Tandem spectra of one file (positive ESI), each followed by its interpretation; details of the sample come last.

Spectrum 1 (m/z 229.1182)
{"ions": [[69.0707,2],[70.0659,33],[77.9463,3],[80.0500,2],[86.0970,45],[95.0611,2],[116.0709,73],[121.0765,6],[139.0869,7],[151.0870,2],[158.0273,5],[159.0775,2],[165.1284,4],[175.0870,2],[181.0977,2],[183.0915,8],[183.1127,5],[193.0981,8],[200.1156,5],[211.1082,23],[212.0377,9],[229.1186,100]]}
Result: Composition C10H17N2O4+; not identified further. tR 6.0 min.
Annotated peaks: 70.0659 C4H8N+; 86.0970 C5H12N+; 116.0709 C5H10NO2+; 121.0765 C7H9N2+; 139.0869 C7H11N2O+ (C3H6O3 lost); 183.1127 C9H15N2O2+ (CH2O2 lost); 193.0981 C10H13N2O2+ (2 H2O lost); 211.1082 C10H15N2O3+ (H2O lost); 229.1186 C10H17N2O4+ (precursor)

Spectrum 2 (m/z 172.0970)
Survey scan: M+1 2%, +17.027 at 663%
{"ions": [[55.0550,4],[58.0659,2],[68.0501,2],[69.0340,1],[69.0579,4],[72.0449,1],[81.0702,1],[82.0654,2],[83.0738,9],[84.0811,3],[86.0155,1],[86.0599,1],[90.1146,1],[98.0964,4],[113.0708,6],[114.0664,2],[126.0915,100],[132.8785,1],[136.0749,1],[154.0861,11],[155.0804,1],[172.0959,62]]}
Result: Likely formula C8H13NO3 ([M+H]+, ion C8H14NO3+). tR 6.1 min.
Annotated peaks: 55.0550 C4H7+; 98.0964 C6H12N+ (C2H2O3 lost); 126.0915 C7H12NO+ (CH2O2 lost); 154.0861 C8H12NO2+ (H2O lost); 172.0959 C8H14NO3+ (precursor)

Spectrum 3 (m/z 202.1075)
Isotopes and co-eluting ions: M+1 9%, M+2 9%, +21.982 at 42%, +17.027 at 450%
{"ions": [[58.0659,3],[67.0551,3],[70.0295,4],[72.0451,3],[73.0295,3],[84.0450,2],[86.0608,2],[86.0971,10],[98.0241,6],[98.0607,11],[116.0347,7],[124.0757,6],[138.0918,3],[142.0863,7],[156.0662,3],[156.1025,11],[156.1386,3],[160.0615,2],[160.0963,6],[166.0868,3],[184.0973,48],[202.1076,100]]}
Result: Composition C9H16NO4+; not identified further. tR 6.1 min.
Annotated peaks: 58.0659 C3H8N+; 67.0551 C5H7+; 70.0295 C3H4NO+; 72.0451 C3H6NO+; 73.0295 C3H5O2+; 84.0450 C4H6NO+; 86.0608 C4H8NO+; 86.0971 C5H12N+; 98.0241 C4H4NO2+; 98.0607 C5H8NO+; 116.0347 C4H6NO3+ (C5H10O lost); 124.0757 C7H10NO+ (C2H6O3 lost); 138.0918 C8H12NO+ (CH2O2 + H2O lost); 142.0863 C7H12NO2+ (C2H4O2 lost); 156.0662 C7H10NO3+ (C2H6O lost); 156.1025 C8H14NO2+ (CH2O2 lost); 160.0615 C6H10NO4+ (C3H6 lost); 160.0963 C7H14NO3+ (C2H2O lost); 166.0868 C9H12NO2+ (2 H2O lost); 184.0973 C9H14NO3+ (H2O lost); 202.1076 C9H16NO4+ (precursor)

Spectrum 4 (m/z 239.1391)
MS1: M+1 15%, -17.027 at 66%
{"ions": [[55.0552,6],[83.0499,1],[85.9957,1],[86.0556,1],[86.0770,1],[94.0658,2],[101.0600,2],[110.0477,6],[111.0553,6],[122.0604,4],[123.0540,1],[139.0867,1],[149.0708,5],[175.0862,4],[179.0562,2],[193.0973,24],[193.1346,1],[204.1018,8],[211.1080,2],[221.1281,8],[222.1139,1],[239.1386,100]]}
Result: Tentative composition C12H19N2O3+. tR 6.2 min.
Annotated peaks: 55.0552 C4H7+; 83.0499 C5H7O+; 94.0658 C6H8N+; 101.0600 C5H9O2+; 110.0477 C5H6N2O+•; 111.0553 C5H7N2O+; 122.0604 C7H8NO+; 139.0867 C7H11N2O+; 149.0708 C8H9N2O+ (C4H10O2 lost); 175.0862 C10H11N2O+ (C2H8O2 lost); 193.0973 C10H13N2O2+ (C2H6O lost); 193.1346 C11H17N2O+ (CH2O2 lost); 204.1018 C12H14NO2+ (H2O + NH3 lost); 211.1080 C10H15N2O3+ (C2H4 lost); 221.1281 C12H17N2O2+ (H2O lost); 222.1139 C12H16NO3+ (NH3 lost); 239.1386 C12H19N2O3+ (precursor)

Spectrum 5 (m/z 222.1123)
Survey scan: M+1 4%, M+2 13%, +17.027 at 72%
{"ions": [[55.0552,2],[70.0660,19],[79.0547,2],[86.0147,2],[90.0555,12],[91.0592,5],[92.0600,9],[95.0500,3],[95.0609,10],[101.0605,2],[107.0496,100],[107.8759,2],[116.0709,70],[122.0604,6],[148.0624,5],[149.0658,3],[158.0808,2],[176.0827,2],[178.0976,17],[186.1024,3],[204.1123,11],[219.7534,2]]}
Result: Likely formula C12H15NO3 ([M+H]+, ion C12H16NO3+). Class: Carboxylic acids and derivatives. tR 6.2 min.
Annotated peaks: 70.0660 C4H8N+; 90.0555 C3H8NO2+; 107.0496 C7H7O+; 116.0709 C5H10NO2+; 122.0604 C7H8NO+

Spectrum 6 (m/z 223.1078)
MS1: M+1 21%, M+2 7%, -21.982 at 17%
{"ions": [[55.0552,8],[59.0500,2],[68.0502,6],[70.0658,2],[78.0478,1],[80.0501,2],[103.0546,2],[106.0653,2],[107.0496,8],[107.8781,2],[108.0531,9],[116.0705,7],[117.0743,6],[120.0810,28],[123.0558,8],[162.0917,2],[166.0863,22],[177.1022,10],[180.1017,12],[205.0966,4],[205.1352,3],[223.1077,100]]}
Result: Likely formula C11H14N2O3 ([M+H]+, ion C11H15N2O3+). tR 6.3 min.
Structure candidates for C11H14N2O3 [M+H]+, most likely first: 3-methyl-2-[(pyridin-3-yl)formamido]butanoic acid, CC(C)C(NC(=O)c1cccnc1)C(=O)O (7%); Glycyl-phenylalanine, NCC(=O)NC(Cc1ccccc1)C(=O)O (5%); none of these (88%)
Annotated peaks: 55.0552 C4H7+; 59.0500 C3H7O+; 68.0502 C4H6N+; 70.0658 C4H8N+; 80.0501 C5H6N+; 103.0546 C8H7+; 106.0653 C7H8N+; 107.0496 C7H7O+; 116.0705 C5H10NO2+; 120.0810 C8H10N+; 123.0558 C6H7N2O+; 162.0917 C10H12NO+ (CH3NO2 lost); 166.0863 C9H12NO2+ (C2H3NO lost); 177.1022 C10H13N2O+ (CH2O2 lost); 180.1017 C10H14NO2+ (HNCO lost); 205.0966 C11H13N2O2+ (H2O lost); 223.1077 C11H15N2O3+ (precursor)

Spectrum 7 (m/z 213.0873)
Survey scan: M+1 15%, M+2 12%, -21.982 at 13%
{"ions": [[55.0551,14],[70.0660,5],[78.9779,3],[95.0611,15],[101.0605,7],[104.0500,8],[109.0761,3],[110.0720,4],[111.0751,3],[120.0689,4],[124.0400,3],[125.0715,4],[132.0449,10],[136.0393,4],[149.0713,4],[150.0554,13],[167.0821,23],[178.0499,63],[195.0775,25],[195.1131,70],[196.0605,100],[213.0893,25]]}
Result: Composition C9H13N2O4+; not identified further. tR 6.4 min.
Annotated peaks: 55.0551 C4H7+; 70.0660 C4H8N+; 95.0611 C5H7N2+; 101.0605 C5H9O2+; 104.0500 C7H6N+; 125.0715 C6H9N2O+ (C3H4O3 lost); 132.0449 C8H6NO+ (CH7NO3 lost); 149.0713 C8H9N2O+ (CH2O2 + H2O lost); 150.0554 C8H8NO2+ (CH5NO2 lost); 167.0821 C8H11N2O2+ (CH2O2 lost); 178.0499 C9H8NO3+ (H2O + NH3 lost); 195.0775 C9H11N2O3+ (H2O lost); 196.0605 C9H10NO4+ (NH3 lost); 213.0893 C9H13N2O4+ (precursor)

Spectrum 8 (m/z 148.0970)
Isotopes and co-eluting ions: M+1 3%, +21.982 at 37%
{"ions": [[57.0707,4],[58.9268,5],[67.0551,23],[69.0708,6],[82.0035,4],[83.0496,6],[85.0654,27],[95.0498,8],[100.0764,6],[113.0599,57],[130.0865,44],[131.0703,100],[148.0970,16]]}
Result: Composition C6H14NO3+; not identified further. Class: Lactones. tR 6.4 min.
Annotated peaks: 57.0707 C4H9+ (C2H5NO3 lost); 67.0551 C5H7+ (CH7NO3 lost); 69.0708 C5H9+ (CH5NO3 lost); 83.0496 C5H7O+ (CH7NO2 lost); 85.0654 C5H9O+ (CH5NO2 lost); 95.0498 C6H7O+ (2 H2O + NH3 lost); 113.0599 C6H9O2+ (H2O + NH3 lost); 131.0703 C6H11O3+ (NH3 lost); 148.0970 C6H14NO3+ (precursor)

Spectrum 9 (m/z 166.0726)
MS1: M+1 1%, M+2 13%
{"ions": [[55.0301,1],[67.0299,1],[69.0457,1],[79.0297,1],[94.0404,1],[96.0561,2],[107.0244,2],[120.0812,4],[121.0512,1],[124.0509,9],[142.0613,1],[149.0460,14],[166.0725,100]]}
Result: 7-MeG, C6H7N5O, [M+H]+, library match (level 2). SMILES [nH]1c(=N)nc(O)c2c1ncn2C. Class: Organoheterocyclic compounds > Imidazopyrimidines. tR 6.4 min.
Annotated peaks: 55.0301 C2H3N2+; 67.0299 C3H3N2+ (C3H5N3O lost); 69.0457 C3H5N2+ (C3H3N3O lost); 79.0297 C4H3N2+ (C2H5N3O lost); 94.0404 C4H4N3+ (C2H4N2O lost); 96.0561 C4H6N3+ (C2H2N2O lost); 107.0244 C5H3N2O+ (CH5N3 lost); 121.0512 C5H5N4+ (CH3NO lost); 124.0509 C5H6N3O+ (CH2N2 lost); 149.0460 C6H5N4O+ (NH3 lost); 166.0725 C6H8N5O+ (precursor)

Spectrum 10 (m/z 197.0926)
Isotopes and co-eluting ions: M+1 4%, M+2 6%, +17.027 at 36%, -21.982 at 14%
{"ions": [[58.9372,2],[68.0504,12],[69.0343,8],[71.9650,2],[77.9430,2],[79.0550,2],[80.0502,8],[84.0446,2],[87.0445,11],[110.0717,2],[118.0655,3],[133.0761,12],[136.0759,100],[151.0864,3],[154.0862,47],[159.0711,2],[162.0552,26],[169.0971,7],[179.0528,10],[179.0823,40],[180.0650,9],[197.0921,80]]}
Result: Likely formula C9H12N2O3 ([M+H]+, ion C9H13N2O3+). tR 6.5 min.
Structure candidates for C9H12N2O3 [M+H]+, most likely first: NC(=O)c1ccn(CCCC(=O)O)c1 (in silico) (10%); NC(=O)c1cccn1CCCC(=O)O (in silico) (4%); none of these (86%)
Annotated peaks: 68.0504 C4H6N+; 69.0343 C4H5O+; 80.0502 C5H6N+; 87.0445 C4H7O2+; 133.0761 C8H9N2+ (CH2O2 + H2O lost); 136.0759 C8H10NO+ (CH3NO2 lost); 154.0862 C8H12NO2+ (HNCO lost); 162.0552 C9H8NO2+ (H2O + NH3 lost); 169.0971 C8H13N2O2+ (CO lost); 179.0823 C9H11N2O2+ (H2O lost); 180.0650 C9H10NO3+ (NH3 lost); 197.0921 C9H13N2O3+ (precursor)

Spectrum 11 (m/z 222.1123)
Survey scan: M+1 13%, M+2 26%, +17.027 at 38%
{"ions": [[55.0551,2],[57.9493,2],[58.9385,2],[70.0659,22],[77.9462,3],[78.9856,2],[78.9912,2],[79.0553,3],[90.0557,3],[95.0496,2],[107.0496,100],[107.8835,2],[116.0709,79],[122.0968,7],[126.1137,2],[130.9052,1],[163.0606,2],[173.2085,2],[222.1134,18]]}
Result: Likely formula C12H15NO3 ([M+H]+, ion C12H16NO3+). Class: Carboxylic acids and derivatives. tR 6.6 min.
Annotated peaks: 70.0659 C4H8N+; 107.0496 C7H7O+; 116.0709 C5H10NO2+; 122.0968 C8H12N+; 222.1134 C12H16NO3+ (precursor)

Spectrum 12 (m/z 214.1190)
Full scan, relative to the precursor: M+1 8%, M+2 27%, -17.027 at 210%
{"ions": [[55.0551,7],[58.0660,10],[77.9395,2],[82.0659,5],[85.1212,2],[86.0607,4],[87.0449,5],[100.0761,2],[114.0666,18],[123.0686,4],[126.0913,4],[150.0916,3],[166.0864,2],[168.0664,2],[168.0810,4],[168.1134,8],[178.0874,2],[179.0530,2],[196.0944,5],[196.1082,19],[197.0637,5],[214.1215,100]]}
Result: Not annotated. tR 6.7 min.

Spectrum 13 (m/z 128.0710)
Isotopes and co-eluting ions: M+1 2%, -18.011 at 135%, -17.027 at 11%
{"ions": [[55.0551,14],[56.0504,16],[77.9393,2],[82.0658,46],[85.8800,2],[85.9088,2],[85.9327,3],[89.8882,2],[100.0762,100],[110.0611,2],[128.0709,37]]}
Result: Composition C6H10NO2+; not identified further. tR 6.7 min.
Annotated peaks: 55.0551 C4H7+ (C2H3NO2 lost); 56.0504 C3H6N+ (C3H4O2 lost); 82.0658 C5H8N+ (CH2O2 lost); 100.0762 C5H10NO+ (CO lost); 128.0709 C6H10NO2+ (precursor)

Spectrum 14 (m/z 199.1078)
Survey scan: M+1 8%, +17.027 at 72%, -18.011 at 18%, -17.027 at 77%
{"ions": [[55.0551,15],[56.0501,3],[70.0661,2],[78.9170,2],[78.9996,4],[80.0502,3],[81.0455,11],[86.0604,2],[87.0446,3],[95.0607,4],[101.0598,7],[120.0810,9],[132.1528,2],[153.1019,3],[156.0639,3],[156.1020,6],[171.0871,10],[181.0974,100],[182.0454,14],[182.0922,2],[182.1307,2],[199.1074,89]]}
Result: Composition C9H15N2O3+; not identified further. tR 6.8 min.
Annotated peaks: 55.0551 C4H7+; 81.0455 C4H5N2+; 101.0598 C5H9O2+ (C4H6N2O lost); 120.0810 C8H10N+ (CH5NO3 lost); 156.1020 C8H14NO2+ (HNCO lost); 181.0974 C9H13N2O2+ (H2O lost); 199.1074 C9H15N2O3+ (precursor)

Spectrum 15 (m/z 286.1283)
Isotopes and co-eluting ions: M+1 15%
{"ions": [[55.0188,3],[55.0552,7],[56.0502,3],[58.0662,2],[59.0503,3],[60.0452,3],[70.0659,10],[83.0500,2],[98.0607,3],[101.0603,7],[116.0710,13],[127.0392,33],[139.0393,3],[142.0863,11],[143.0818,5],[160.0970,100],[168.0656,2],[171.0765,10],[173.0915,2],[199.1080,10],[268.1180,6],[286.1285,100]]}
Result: Ion C13H20NO6+; neutral C13H19NO6, RDBE 5; structure open. tR 6.8 min.
Annotated peaks: 55.0552 C4H7+; 70.0659 C4H8N+; 101.0603 C5H9O2+; 116.0710 C5H10NO2+; 127.0392 C6H7O3+; 142.0863 C7H12NO2+; 160.0970 C7H14NO3+; 268.1180 C13H18NO5+ (H2O lost); 286.1285 C13H20NO6+ (precursor)

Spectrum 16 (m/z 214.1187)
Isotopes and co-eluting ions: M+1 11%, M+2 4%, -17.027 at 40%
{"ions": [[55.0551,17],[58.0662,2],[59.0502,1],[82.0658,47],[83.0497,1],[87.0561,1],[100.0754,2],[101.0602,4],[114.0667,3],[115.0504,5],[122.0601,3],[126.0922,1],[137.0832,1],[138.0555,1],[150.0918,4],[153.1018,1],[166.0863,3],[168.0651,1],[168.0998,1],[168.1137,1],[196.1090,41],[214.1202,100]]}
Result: Composition C9H16N3O3+; not identified further. tR 6.9 min.
Annotated peaks: 55.0551 C4H7+; 58.0662 C3H8N+; 82.0658 C5H8N+; 101.0602 C5H9O2+; 114.0667 C4H8N3O+; 115.0504 C4H7N2O2+ (C5H9NO lost); 122.0601 C7H8NO+ (C2H8N2O2 lost); 196.1090 C9H14N3O2+ (H2O lost); 214.1202 C9H16N3O3+ (precursor)

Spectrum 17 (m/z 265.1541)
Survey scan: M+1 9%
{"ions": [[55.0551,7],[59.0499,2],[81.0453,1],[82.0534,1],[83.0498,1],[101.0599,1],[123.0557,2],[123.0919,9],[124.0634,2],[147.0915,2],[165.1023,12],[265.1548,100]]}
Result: Composition C14H21N2O3+; not identified further. tR 7.0 min.
Annotated peaks: 55.0551 C4H7+; 59.0499 C3H7O+; 81.0453 C4H5N2+; 83.0498 C5H7O+; 101.0599 C5H9O2+; 123.0557 C6H7N2O+; 123.0919 C7H11N2+; 124.0634 C6H8N2O+•; 147.0915 C9H11N2+; 165.1023 C9H13N2O+; 265.1548 C14H21N2O3+ (precursor)

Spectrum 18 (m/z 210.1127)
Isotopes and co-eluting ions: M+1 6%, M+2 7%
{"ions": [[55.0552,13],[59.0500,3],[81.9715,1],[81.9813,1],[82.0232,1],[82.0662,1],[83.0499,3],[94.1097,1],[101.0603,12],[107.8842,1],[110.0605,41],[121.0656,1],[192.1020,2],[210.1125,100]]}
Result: Composition C11H16NO3+; not identified further. tR 7.0 min.
Annotated peaks: 55.0552 C4H7+; 59.0500 C3H7O+; 83.0499 C5H7O+; 101.0603 C5H9O2+; 110.0605 C6H8NO+; 192.1020 C11H14NO2+ (H2O lost); 210.1125 C11H16NO3+ (precursor)

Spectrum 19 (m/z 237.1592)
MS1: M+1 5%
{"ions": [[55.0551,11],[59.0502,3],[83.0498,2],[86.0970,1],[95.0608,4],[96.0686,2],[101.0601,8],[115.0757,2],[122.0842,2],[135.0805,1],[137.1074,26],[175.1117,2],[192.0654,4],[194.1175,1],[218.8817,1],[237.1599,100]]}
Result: Composition C13H21N2O2+; not identified further. tR 7.1 min.
Annotated peaks: 55.0551 C4H7+; 59.0502 C3H7O+; 83.0498 C5H7O+; 95.0608 C5H7N2+; 101.0601 C5H9O2+; 115.0757 C6H11O2+; 137.1074 C8H13N2+; 175.1117 C12H15O+ (CH6N2O lost); 237.1599 C13H21N2O2+ (precursor)

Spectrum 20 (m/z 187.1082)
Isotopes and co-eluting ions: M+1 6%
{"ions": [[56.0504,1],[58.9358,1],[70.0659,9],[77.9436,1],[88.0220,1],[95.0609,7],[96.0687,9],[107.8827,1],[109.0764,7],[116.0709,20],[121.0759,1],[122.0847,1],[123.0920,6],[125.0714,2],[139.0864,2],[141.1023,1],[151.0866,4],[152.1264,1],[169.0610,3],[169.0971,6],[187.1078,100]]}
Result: Likely formula C8H14N2O3 ([M+H]+, ion C8H15N2O3+). tR 7.1 min.
Structure candidates for C8H14N2O3 [M+H]+, most likely first: Cn1cncc1CC(O)C(O)CO (in silico) (8%); 4-(1,2-dihydropyrazin-3-yl)butane-1,2,3-triol, OCC(O)C(O)CC1=NC=CNC1 (3%); none of these (89%)
Annotated peaks: 56.0504 C3H6N+; 70.0659 C4H8N+; 95.0609 C5H7N2+ (C3H8O3 lost); 109.0764 C6H9N2+ (C2H6O3 lost); 116.0709 C5H10NO2+ (C3H5NO lost); 123.0920 C7H11N2+ (CH2O2 + H2O lost); 125.0714 C6H9N2O+ (C2H6O2 lost); 139.0864 C7H11N2O+ (CH4O2 lost); 151.0866 C8H11N2O+ (2 H2O lost); 169.0971 C8H13N2O2+ (H2O lost); 187.1078 C8H15N2O3+ (precursor)

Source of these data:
Source: Homo sapiens
Instrument: Thermo Q Exactive HF hybrid Orbitrap
Preparation in this study: Stool polar metabolite extraction at 10 mg/mL; HILIC (SeQuant ZIC-pHILIC) LC-MS/MS on Thermo Q Exactive HF with data-dependent acquisition.
Material: feces
Clinical group: peanut allergic
This injection: allergic infant: Allergic 8 yrs; chromatography: HILIC; SeQuant ZIC-pHILIC (150 x 2.1 mm,5um)
Project: Stool global metabolite levels in peanut allergy (Part 2)
